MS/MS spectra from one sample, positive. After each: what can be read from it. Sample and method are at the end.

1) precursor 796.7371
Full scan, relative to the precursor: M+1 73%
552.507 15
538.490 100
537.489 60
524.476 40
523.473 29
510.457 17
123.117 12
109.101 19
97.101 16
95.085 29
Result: triacylglycerol; TG 46:0; C49H94O6; [M+NH4]+. Observed at 20.8 min. Collision energy 30.
Peak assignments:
- m/z 123.117 C9H15+
- m/z 109.101 C8H13+
- m/z 97.101 C7H13+
- m/z 95.085 C7H11+

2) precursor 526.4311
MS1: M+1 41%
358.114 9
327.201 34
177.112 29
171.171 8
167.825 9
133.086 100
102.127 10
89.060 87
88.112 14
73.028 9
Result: Likely formula C27H56O8 ([M+NH4]+, ion C27H60NO8+). Class: Organooxygen compounds. Observed at 20.8 min. Collision energy 30.
Chance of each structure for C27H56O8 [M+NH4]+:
- CCCCCCCCCCCCCOCCOCCOCCOCCOCCOCCOCCO (0.19)
- CCCCCCCCCCCC(C)OCCOCCOCCOCCOCCOCCOCCO (in silico) (0.10)
- none of these (0.71)
Peak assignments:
- m/z 327.201 C14H31O8+ (C13H29N lost)
- m/z 73.028 C3H5O2+

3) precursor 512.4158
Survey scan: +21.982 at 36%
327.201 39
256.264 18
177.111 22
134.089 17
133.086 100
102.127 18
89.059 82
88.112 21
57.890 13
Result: Composition C26H58NO8+; not identified further. Class: Organooxygen compounds. Observed at 20.8 min. Collision energy 30.
Peak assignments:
- m/z 327.201 C14H31O8+ (C12H27N lost)
- m/z 256.264 C16H34NO+
- m/z 133.086 C6H13O3+
- m/z 89.059 C4H9O2+

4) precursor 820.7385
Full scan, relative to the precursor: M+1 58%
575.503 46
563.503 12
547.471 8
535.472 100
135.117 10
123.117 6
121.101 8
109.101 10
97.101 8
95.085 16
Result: [M+NH4]+ of TG 48:2, C51H94O6 (rule-based lipid annotation). Sum composition; the individual chains are not resolved. Observed at 20.8 min. Collision energy 30.
Peak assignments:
- m/z 575.503 C37H67O4+
- m/z 563.503 C36H67O4+
- m/z 547.471 C35H63O4+
- m/z 535.472 C34H63O4+
- m/z 135.117 C10H15+
- m/z 123.117 C9H15+
- m/z 121.101 C9H13+
- m/z 109.101 C8H13+
- m/z 97.101 C7H13+
- m/z 95.085 C7H11+

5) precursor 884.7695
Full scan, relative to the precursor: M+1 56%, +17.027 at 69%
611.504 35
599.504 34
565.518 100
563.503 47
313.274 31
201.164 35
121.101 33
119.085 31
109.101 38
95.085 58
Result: triacylglycerol; TG 53:5; C56H98O6; [M+NH4]+. Observed at 20.8 min. Collision energy 30.
Peak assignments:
- m/z 611.504 C40H67O4+
- m/z 599.504 C39H67O4+
- m/z 565.518 C36H69O4+
- m/z 563.503 C36H67O4+
- m/z 201.164 C15H21+
- m/z 121.101 C9H13+
- m/z 119.085 C9H11+
- m/z 109.101 C8H13+
- m/z 95.085 C7H11+

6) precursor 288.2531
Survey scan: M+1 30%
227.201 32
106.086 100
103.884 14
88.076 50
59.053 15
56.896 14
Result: Lauryl diethanolamide, CCCCCCCCCCCC(=O)N(CCO)CCO or a close isomer (C16H33NO3, [M+H]+). Observed at 20.9 min. Collision energy 30.
Chance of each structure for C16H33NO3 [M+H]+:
- Lauryl diethanolamide, CCCCCCCCCCCC(=O)N(CCO)CCO (0.16)
- none of these (0.84)
Peak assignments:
- m/z 106.086 C4H12NO2+ (C12H22O lost)
- m/z 88.076 C4H10NO+

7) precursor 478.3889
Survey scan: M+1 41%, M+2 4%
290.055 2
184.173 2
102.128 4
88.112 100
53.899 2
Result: Composition C29H52NO4+; not identified further. Observed at 20.9 min. Collision energy 30.
Peak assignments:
- m/z 88.112 C5H14N+

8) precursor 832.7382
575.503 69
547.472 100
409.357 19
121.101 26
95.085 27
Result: triacylglycerol; TG 49:3; C52H94O6; [M+NH4]+. Observed at 20.9 min. Collision energy 30.
Peak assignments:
- m/z 575.503 C37H67O4+
- m/z 547.472 C35H63O4+
- m/z 121.101 C9H13+
- m/z 95.085 C7H11+

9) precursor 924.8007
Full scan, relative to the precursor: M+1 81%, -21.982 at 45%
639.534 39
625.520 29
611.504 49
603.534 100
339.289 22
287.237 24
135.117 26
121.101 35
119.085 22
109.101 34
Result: triacylglycerol; TG 56:6; C59H102O6; [M+NH4]+. Only the total of carbons and double bonds is known. Observed at 20.9 min. Collision energy 30.
Peak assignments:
- m/z 639.534 C42H71O4+
- m/z 611.504 C40H67O4+
- m/z 603.534 C39H71O4+
- m/z 339.289 C21H39O3+
- m/z 287.237 C20H31O+
- m/z 135.117 C10H15+
- m/z 121.101 C9H13+
- m/z 119.085 C9H11+
- m/z 109.101 C8H13+

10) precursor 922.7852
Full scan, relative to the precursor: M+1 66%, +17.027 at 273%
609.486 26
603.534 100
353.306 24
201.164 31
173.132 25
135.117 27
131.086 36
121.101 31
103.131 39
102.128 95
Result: Composition C59H104NO6+; not identified further. Class: Glycerolipids. Observed at 20.9 min. Collision energy 30.
Peak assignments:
- m/z 609.486 C40H65O4+
- m/z 603.534 C39H71O4+
- m/z 353.306 C25H39N+•
- m/z 201.164 C15H21+
- m/z 173.132 C13H17+
- m/z 135.117 C10H15+
- m/z 131.086 C10H11+
- m/z 121.101 C9H13+

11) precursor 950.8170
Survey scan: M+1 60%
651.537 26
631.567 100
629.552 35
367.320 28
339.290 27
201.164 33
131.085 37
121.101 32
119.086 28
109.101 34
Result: Composition C61H108NO6+; not identified further. Observed at 20.9 min. Collision energy 30.
Peak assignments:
- m/z 631.567 C44H73NO+•
- m/z 629.552 C44H71NO+•
- m/z 367.320 C23H43O3+
- m/z 339.290 C21H39O3+
- m/z 201.164 C15H21+
- m/z 131.085 C10H11+
- m/z 121.101 C9H13+
- m/z 119.086 C9H11+
- m/z 109.101 C8H13+

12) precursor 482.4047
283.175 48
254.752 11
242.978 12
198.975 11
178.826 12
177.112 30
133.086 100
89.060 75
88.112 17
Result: Likely formula C25H52O7 ([M+NH4]+, ion C25H56NO7+). Observed at 20.9 min. Collision energy 30.
Chance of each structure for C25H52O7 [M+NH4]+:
- CCCCCCCCCCCCCOCCOCCOCCOCCOCCOCCO (0.28)
- CCCCCCCCCCCC(C)OCCOCCOCCOCCOCCOCCO (in silico) (0.06)
- none of these (0.66)
Peak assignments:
- m/z 283.175 C12H27O7+ (C13H29N lost)

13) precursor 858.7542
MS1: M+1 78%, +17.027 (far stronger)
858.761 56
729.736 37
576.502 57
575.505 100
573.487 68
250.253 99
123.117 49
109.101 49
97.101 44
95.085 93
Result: Precursor ion composition C54H100NO6+; no structure assigned. Observed at 20.9 min. Collision energy 30.
Peak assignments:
- m/z 858.761 C54H100NO6+ precursor
- m/z 573.487 C37H65O4+
- m/z 250.253 C17H32N+
- m/z 123.117 C9H15+
- m/z 109.101 C8H13+
- m/z 97.101 C7H13+
- m/z 95.085 C7H11+

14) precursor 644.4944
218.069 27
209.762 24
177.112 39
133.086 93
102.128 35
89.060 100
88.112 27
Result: Composition C32H70NO11+; not identified further. Observed at 20.9 min. Collision energy 30.
Peak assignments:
- m/z 177.112 C8H17O4+
- m/z 133.086 C6H13O3+
- m/z 89.060 C4H9O2+

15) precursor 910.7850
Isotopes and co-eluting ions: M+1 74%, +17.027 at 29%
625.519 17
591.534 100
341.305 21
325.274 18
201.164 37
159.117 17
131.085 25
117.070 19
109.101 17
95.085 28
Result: [M+NH4]+ of TG 55:6, C58H100O6 (rule-based lipid annotation). Observed at 20.9 min. Collision energy 30.
Peak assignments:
- m/z 625.519 C41H69O4+
- m/z 591.534 C38H71O4+
- m/z 341.305 C21H41O3+
- m/z 325.274 C20H37O3+
- m/z 201.164 C15H21+
- m/z 159.117 C12H15+
- m/z 131.085 C10H11+
- m/z 117.070 C9H9+
- m/z 109.101 C8H13+
- m/z 95.085 C7H11+

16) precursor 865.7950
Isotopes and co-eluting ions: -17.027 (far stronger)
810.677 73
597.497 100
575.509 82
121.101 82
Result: Composition C53H105N2O6+; not identified further. Another ion of the same compound would help confirm this. Observed at 20.9 min. Collision energy 30.
Peak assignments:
- m/z 121.101 C9H13+

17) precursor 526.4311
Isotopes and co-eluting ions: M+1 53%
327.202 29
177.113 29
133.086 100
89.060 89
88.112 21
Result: Composition C27H60NO8+; not identified further. Observed at 20.9 min. Collision energy 30.

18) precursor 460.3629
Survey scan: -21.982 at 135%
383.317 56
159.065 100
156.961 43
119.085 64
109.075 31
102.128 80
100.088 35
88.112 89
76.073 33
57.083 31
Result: Composition C25H50NO6+; not identified further. Observed at 20.9 min. Collision energy 30.
Peak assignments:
- m/z 159.065 C7H11O4+
- m/z 119.085 C9H11+

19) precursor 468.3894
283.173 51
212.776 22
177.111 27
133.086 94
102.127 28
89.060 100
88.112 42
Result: Composition C24H54NO7+; not identified further. Observed at 20.9 min. Collision energy 30.

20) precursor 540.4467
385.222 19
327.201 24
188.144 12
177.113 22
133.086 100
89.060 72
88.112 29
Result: Composition C28H62NO8+; not identified further. Class: Organooxygen compounds. Observed at 20.9 min. Collision energy 30.
Peak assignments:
- m/z 327.201 C14H31O8+

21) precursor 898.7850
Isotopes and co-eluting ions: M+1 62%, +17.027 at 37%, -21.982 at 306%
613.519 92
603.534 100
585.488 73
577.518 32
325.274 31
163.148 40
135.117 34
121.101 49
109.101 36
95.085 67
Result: Likely formula C57H100O6 ([M+NH4]+, ion C57H104NO6+). Observed at 20.9 min. Collision energy 30.
Peak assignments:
- m/z 613.519 C40H69O4+
- m/z 603.534 C39H71O4+
- m/z 585.488 C38H65O4+
- m/z 577.518 C37H69O4+
- m/z 325.274 C20H37O3+
- m/z 163.148 C12H19+
- m/z 135.117 C10H15+
- m/z 121.101 C9H13+
- m/z 109.101 C8H13+
- m/z 95.085 C7H11+

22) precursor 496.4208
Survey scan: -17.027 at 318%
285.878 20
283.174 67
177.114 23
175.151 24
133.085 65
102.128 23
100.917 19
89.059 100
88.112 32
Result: Composition C26H58NO7+; not identified further. Observed at 21.0 min. Collision energy 30.
Peak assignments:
- m/z 283.174 C12H27O7+

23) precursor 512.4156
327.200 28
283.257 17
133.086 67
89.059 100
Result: Likely formula C26H54O8 ([M+NH4]+, ion C26H58NO8+). Class: Organooxygen compounds. Observed at 21.0 min. Collision energy 30.
Chance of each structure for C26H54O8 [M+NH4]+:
- Dodecylheptaglycol, CCCCCCCCCCCCOCCOCCOCCOCCOCCOCCOCCO (0.30)
- CCCCCCCCCCC(C)OCCOCCOCCOCCOCCOCCOCCO (in silico) (0.05)
- none of these (0.65)
Peak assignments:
- m/z 327.200 C14H31O8+ (C12H27N lost)
- m/z 133.086 C6H13O3+
- m/z 89.059 C4H9O2+

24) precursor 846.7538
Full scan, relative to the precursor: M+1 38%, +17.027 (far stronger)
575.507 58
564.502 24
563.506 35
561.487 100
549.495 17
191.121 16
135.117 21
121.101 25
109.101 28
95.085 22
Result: Likely formula C53H96O6 ([M+NH4]+, ion C53H100NO6+). Observed at 21.0 min. Collision energy 30.
Peak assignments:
- m/z 561.487 C36H65O4+
- m/z 135.117 C10H15+
- m/z 121.101 C9H13+
- m/z 109.101 C8H13+
- m/z 95.085 C7H11+

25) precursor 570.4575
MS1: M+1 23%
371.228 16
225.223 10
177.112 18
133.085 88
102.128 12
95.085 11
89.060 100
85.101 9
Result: Likely formula C29H60O9 ([M+NH4]+, ion C29H64NO9+). Class: Organooxygen compounds. Observed at 21.0 min. Collision energy 30.
Chance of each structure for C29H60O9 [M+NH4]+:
- CCCCCCCCCCCC(C)OCCOCCOCCOCCOCCOCCOCCOCCO (0.26)
- CCCCCCCCCCCCCOCCOCCOCCOCCOCCOCCOCCOCCO (0.14)
- CCCCCCCCCCC(CC)OCCOCCOCCOCCOCCOCCOCCOCCO (in silico) (0.04)
- CCCCCCC(CCCCCC)OCCOCCOCCOCCOCCOCCOCCOCCO (in silico) (0.03)
- none of these (0.53)
Peak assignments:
- m/z 177.112 C8H17O4+
- m/z 133.085 C6H13O3+
- m/z 95.085 C7H11+
- m/z 89.060 C4H9O2+
- m/z 85.101 C6H13+

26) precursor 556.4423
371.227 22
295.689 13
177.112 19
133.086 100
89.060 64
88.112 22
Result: Composition C28H62NO9+; not identified further. Class: Organooxygen compounds. Observed at 21.0 min. Collision energy 30.
Peak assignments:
- m/z 371.227 C16H35O9+ (C12H27N lost)
- m/z 177.112 C8H17O4+
- m/z 133.086 C6H13O3+
- m/z 89.060 C4H9O2+

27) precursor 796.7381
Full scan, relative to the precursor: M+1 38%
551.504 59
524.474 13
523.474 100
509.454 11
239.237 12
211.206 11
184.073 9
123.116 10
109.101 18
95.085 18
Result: triacylglycerol; TG 46:0; C49H94O6; [M+NH4]+. Observed at 21.0 min. Collision energy 30.
Peak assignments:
- m/z 551.504 C35H67O4+
- m/z 509.454 C32H61O4+
- m/z 239.237 C16H31O+
- m/z 123.116 C9H15+
- m/z 109.101 C8H13+
- m/z 95.085 C7H11+

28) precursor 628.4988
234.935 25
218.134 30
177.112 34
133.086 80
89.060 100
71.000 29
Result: Composition C32H70NO10+; not identified further. Class: Organooxygen compounds. Observed at 21.0 min. Collision energy 30.
Peak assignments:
- m/z 177.112 C8H17O4+
- m/z 133.086 C6H13O3+
- m/z 89.060 C4H9O2+

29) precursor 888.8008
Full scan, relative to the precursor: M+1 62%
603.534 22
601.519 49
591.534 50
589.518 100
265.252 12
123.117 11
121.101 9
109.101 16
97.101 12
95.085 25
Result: triacylglycerol; TG 53:3; C56H102O6; [M+NH4]+. Observed at 21.0 min. Collision energy 30.
Peak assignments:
- m/z 603.534 C39H71O4+
- m/z 601.519 C39H69O4+
- m/z 591.534 C38H71O4+
- m/z 589.518 C38H69O4+
- m/z 265.252 C18H33O+
- m/z 123.117 C9H15+
- m/z 121.101 C9H13+
- m/z 109.101 C8H13+
- m/z 97.101 C7H13+
- m/z 95.085 C7H11+

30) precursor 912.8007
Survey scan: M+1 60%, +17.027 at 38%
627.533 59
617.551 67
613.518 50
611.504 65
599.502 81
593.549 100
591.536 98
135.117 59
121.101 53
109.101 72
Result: Composition C58H106NO6+; not identified further. Class: Glycerolipids. Observed at 21.0 min. Collision energy 30.
Peak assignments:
- m/z 627.533 C41H71O4+
- m/z 617.551 C40H73O4+
- m/z 613.518 C40H69O4+
- m/z 599.502 C39H67O4+
- m/z 593.549 C38H73O4+
- m/z 591.536 C41H69NO+•
- m/z 135.117 C10H15+
- m/z 121.101 C9H13+
- m/z 109.101 C8H13+

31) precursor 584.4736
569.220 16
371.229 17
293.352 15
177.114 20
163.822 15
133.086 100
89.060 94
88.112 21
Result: Composition C30H66NO9+; not identified further. Observed at 21.0 min. Collision energy 30.
Peak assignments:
- m/z 177.114 C11H15NO+•
- m/z 133.086 C6H13O3+
- m/z 89.060 C4H9O2+

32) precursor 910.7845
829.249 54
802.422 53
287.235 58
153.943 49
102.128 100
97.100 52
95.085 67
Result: Composition C56H105NNaO6+; not identified further. Another ion of the same compound would help confirm this. Observed at 21.0 min. Collision energy 30.
Peak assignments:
- m/z 102.128 C6H16N+
- m/z 97.100 C7H13+
- m/z 95.085 C7H11+

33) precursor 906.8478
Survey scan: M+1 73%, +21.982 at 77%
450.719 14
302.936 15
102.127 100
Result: Composition C57H112NO6+; not identified further. Observed at 21.0 min. Collision energy 30.

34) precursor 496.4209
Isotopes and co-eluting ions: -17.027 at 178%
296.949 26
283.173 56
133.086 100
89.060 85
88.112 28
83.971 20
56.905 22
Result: Composition C26H58NO7+; not identified further. Observed at 21.1 min. Collision energy 30.

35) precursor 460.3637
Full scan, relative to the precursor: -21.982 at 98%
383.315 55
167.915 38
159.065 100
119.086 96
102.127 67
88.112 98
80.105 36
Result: Composition C25H50NO6+; not identified further. Observed at 21.1 min. Collision energy 30.
Peak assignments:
- m/z 383.315 C23H43O4+ (C2H7NO2 lost)
- m/z 159.065 C7H11O4+
- m/z 119.086 C9H11+

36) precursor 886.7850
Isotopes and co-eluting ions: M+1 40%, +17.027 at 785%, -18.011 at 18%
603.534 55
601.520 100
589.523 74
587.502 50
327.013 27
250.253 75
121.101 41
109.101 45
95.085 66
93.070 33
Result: Level 3: TG 53:4 | C56H100O6 | [M+NH4]+. Only the total of carbons and double bonds is known. Observed at 21.1 min. Collision energy 30.
Peak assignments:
- m/z 603.534 C39H71O4+
- m/z 587.502 C38H67O4+
- m/z 121.101 C9H13+
- m/z 109.101 C8H13+
- m/z 95.085 C7H11+
- m/z 93.070 C7H9+

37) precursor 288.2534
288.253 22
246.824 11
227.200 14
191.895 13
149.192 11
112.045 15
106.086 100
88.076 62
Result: Lauryl diethanolamide, CCCCCCCCCCCC(=O)N(CCO)CCO or a close isomer (C16H33NO3, [M+H]+). Observed at 21.1 min. Collision energy 30.
Chance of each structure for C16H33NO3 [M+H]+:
- Lauryl diethanolamide, CCCCCCCCCCCC(=O)N(CCO)CCO (0.16)
- none of these (0.84)
Peak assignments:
- m/z 288.253 C16H34NO3+ precursor
- m/z 227.200 C14H27O2+ (C2H7NO lost)
- m/z 106.086 C4H12NO2+ (C12H22O lost)
- m/z 88.076 C4H10NO+

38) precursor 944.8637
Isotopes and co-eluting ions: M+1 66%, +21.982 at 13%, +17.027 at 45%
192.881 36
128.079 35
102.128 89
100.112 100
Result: Composition C60H114NO6+; not identified further. Observed at 21.1 min. Collision energy 30.

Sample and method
Acquired on: Thermo Orbitrap ID-X Tribrid
Study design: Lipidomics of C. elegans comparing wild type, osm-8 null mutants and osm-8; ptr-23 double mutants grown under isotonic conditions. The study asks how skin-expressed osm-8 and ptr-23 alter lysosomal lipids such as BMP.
Method: positive mode lipidomics, C18
Run type: pooled QC
This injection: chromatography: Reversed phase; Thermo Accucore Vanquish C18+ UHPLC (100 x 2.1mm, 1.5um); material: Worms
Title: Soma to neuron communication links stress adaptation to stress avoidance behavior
